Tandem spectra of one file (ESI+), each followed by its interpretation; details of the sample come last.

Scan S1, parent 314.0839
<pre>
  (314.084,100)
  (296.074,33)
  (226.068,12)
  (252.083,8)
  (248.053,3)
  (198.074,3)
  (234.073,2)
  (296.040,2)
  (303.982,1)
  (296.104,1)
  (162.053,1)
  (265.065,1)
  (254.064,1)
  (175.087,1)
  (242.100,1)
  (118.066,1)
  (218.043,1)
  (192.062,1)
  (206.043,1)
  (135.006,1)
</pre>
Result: Composition C11H17NNaO8+; not identified further. It comes off at 119 s.
Assigned peaks: m/z 198.074 C7H13NNaO4+; m/z 226.068 C8H13NNaO5+ (C3H4O3 lost); m/z 234.073 C10H13NNaO4+ (CH4O4 lost); m/z 252.083 C10H15NNaO5+ (CH2O3 lost); m/z 296.074 C11H15NNaO7+ (H2O lost); m/z 314.084 C11H17NNaO8+ precursor

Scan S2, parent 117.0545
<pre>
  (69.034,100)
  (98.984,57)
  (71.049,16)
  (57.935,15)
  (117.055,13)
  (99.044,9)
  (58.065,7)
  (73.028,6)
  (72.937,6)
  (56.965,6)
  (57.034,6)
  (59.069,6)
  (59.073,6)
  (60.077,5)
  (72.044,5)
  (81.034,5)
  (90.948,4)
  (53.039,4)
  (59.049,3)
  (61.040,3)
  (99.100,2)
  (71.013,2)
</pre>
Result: Composition C5H9O3+; not identified further. It comes off at 121 s.
Ranked candidates: 3,7-dioxabicyclo[4.1.0]heptan-5-ol, OC1COCC2OC12 as [M+H]+: 8%; 2,6-dioxabicyclo[3.2.0]heptan-4-ol, OC1COC2COC12 as [M+H]+: 4%; 2,5-Anhydro-xylitol, OCC1OCC(O)C1O as [M+H-H2O]+: 4%; 2-(hydroxymethyl)-2,3-dihydrofuran-3-ol, OCC1OC=CC1O as [M+H]+: 3%; not listed: 81%
Assigned peaks: m/z 57.034 C3H5O+ (C2H4O2 lost); m/z 69.034 C4H5O+ (CH4O2 lost); m/z 71.049 C4H7O+ (CH2O2 lost); m/z 73.028 C3H5O2+ (C2H4O lost); m/z 81.034 C5H5O+ (2 H2O lost); m/z 99.044 C5H7O2+ (H2O lost); m/z 117.055 C5H9O3+ precursor

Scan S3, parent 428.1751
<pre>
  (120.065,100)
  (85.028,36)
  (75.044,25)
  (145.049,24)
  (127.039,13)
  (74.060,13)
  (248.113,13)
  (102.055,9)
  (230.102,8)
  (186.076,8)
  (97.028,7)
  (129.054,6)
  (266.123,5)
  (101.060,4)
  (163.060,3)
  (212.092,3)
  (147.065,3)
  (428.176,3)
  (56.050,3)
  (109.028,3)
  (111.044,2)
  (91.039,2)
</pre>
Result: Composition C16H30NO12+; not identified further. Class: Organooxygen compounds. It comes off at 116 s.
Assigned peaks: m/z 74.060 C3H8NO+; m/z 75.044 C3H7O2+; m/z 85.028 C4H5O2+; m/z 97.028 C5H5O2+; m/z 102.055 C4H8NO2+; m/z 120.065 C4H10NO3+; m/z 127.039 C6H7O3+; m/z 129.054 C6H9O3+; m/z 145.049 C6H9O4+; m/z 186.076 C8H12NO4+; m/z 230.102 C10H16NO5+; m/z 248.113 C10H18NO6+; m/z 266.123 C10H20NO7+; m/z 428.176 C16H30NO12+ precursor

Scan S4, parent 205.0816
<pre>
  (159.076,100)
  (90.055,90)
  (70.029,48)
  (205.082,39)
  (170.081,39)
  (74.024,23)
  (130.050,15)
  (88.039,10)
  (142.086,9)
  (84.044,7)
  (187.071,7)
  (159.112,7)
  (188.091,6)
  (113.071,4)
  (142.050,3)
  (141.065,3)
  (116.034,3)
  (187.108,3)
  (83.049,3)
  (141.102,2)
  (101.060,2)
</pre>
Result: Ion C7H13N2O5+, likely [M+H]+ of C7H12N2O5; structure open. It comes off at 120 s.
Ranked candidates for C7H12N2O5 [M+H]+: beta-aspartyl-alanine, CC(NC(=O)CC(N)C(=O)O)C(=O)O: 35%; aspartylalanine, CC(NC(=O)C(N)CC(=O)O)C(=O)O: 7%; not listed: 58%
Assigned peaks: m/z 70.029 C3H4NO+; m/z 74.024 C2H4NO2+; m/z 84.044 C4H6NO+; m/z 88.039 C3H6NO2+; m/z 90.055 C3H8NO2+; m/z 130.050 C5H8NO3+ (C2H5NO2 lost); m/z 159.076 C6H11N2O3+ (CH2O2 lost); m/z 187.071 C7H11N2O4+ (H2O lost); m/z 205.082 C7H13N2O5+ precursor

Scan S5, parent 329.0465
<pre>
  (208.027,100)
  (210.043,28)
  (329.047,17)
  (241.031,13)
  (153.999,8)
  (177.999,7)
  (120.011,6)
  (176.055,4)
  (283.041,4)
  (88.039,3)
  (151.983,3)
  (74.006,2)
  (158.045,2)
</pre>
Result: Ion C9H17N2O7S2+, likely [M+H]+ of C9H16N2O7S2; structure open. Class: Carboxylic acids and derivatives. It comes off at 121 s.
Ranked candidates for C9H16N2O7S2 [M+H]+: NC(CSSCC(NC(=O)C(O)CO)C(=O)O)C(=O)O: 19%; NC(CSSCC(N)C(=O)OCC(O)C(=O)O)C(=O)O (in silico): 5%; not listed: 76%
Assigned peaks: m/z 120.011 C3H6NO2S+; m/z 153.999 C3H8NO2S2+; m/z 208.027 C6H10NO5S+; m/z 210.043 C6H12NO5S+; m/z 241.031 C6H13N2O4S2+ (C3H4O3 lost); m/z 283.041 C8H15N2O5S2+ (CH2O2 lost); m/z 329.047 C9H17N2O7S2+ precursor

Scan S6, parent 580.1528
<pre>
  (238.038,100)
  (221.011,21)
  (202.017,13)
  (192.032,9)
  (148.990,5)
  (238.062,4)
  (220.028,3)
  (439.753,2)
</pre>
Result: Unknown. It comes off at 117 s.

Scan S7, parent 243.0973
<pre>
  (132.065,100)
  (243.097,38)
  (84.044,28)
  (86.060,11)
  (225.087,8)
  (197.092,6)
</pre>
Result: Ion C10H15N2O5+, likely [M+H]+ of C10H14N2O5; structure open. Class: Carboxylic acids and derivatives. It comes off at 117 s.
Ranked candidates for C10H14N2O5 [M+H]+: O=C1CCC(C(=O)N2CC(O)CC2C(=O)O)N1 (in silico): 17%; not listed: 83%
Assigned peaks: m/z 84.044 C4H6NO+; m/z 86.060 C4H8NO+; m/z 132.065 C5H10NO3+; m/z 197.092 C9H13N2O3+ (CH2O2 lost); m/z 225.087 C10H13N2O4+ (H2O lost); m/z 243.097 C10H15N2O5+ precursor

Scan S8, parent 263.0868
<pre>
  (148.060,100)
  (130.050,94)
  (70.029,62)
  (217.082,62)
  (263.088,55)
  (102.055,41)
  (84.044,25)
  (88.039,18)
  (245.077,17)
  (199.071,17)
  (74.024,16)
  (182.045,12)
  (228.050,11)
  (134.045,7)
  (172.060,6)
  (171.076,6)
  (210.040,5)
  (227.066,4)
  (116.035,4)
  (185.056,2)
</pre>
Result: Ion C9H15N2O7+, likely [M+H]+ of C9H14N2O7; structure open. It comes off at 116 s.
Ranked candidates for C9H14N2O7 [M+H]+: beta-Asp-Glu, NC(CC(=O)NC(CCC(=O)O)C(=O)O)C(=O)O: 28%; Asp-Glu, NC(CC(=O)O)C(=O)NC(CCC(=O)O)C(=O)O: 4%; not listed: 68%
Assigned peaks: m/z 70.029 C3H4NO+; m/z 74.024 C2H4NO2+; m/z 84.044 C4H6NO+; m/z 88.039 C3H6NO2+; m/z 102.055 C4H8NO2+; m/z 130.050 C5H8NO3+; m/z 134.045 C4H8NO4+; m/z 148.060 C5H10NO4+; m/z 171.076 C7H11N2O3+ (C2H4O4 lost); m/z 172.060 C7H10NO4+ (C2H5NO3 lost); m/z 182.045 C8H8NO4+ (CH7NO3 lost); m/z 199.071 C8H11N2O4+ (CH2O2 + H2O lost); m/z 210.040 C9H8NO5+ (2 H2O + NH3 lost); m/z 217.082 C8H13N2O5+ (CH2O2 lost); m/z 228.050 C9H10NO6+ (H2O + NH3 lost); m/z 245.077 C9H13N2O6+ (H2O lost); m/z 263.088 C9H15N2O7+ precursor

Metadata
Source: Homo sapiens
Material: urine
Treatment: smokers
Method: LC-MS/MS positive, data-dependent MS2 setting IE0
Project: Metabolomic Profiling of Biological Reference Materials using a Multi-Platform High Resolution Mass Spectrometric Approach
